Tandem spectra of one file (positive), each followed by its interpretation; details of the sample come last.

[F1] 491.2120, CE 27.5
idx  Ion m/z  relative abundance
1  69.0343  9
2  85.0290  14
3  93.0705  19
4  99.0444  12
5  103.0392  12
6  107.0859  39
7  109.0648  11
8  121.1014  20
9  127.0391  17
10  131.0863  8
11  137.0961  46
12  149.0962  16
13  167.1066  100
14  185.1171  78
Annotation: Composition C22H35O12+; not identified further. (p = 0.98).

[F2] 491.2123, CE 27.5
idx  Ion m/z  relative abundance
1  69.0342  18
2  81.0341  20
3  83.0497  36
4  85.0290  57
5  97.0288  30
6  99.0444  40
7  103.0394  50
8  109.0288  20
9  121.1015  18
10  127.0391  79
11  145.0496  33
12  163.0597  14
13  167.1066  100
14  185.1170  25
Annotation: Composition C22H35O12+; not identified further. (p = 0.99).
Ranked candidates for C22H34O12 [M+H]+: C=CC(C)(CCC=C(C)C(=O)O)OC1OC(COC(=O)CC(C)(O)CC(=O)O)C(O)C(O)C1O (in silico) 0.11 | none of these 0.89

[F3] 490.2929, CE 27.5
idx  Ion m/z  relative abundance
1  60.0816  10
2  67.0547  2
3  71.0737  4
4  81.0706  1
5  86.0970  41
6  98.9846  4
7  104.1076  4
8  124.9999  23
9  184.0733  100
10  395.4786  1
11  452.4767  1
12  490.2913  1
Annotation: Lipid: LPC 16:3 (C24H44NO7P, [M+H]+). The chain is known only by its carbons and double bonds.

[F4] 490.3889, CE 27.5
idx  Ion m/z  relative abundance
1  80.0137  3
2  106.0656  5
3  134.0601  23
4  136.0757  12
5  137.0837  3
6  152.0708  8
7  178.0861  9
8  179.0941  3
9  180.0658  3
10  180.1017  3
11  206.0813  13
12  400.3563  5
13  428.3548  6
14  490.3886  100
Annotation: Composition C30H52NO4+; not identified further. (p = 0.99).

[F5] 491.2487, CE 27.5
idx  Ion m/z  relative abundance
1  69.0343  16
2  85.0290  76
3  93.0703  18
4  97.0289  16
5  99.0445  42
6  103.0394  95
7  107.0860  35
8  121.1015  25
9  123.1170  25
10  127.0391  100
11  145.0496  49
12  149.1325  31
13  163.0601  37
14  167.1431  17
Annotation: Best ion formula, uncertain: C23H39O11+. (p = 0.86).

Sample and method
Organism listed for the study: Marchantia polymorpha
Instrument: Q Exactive
Data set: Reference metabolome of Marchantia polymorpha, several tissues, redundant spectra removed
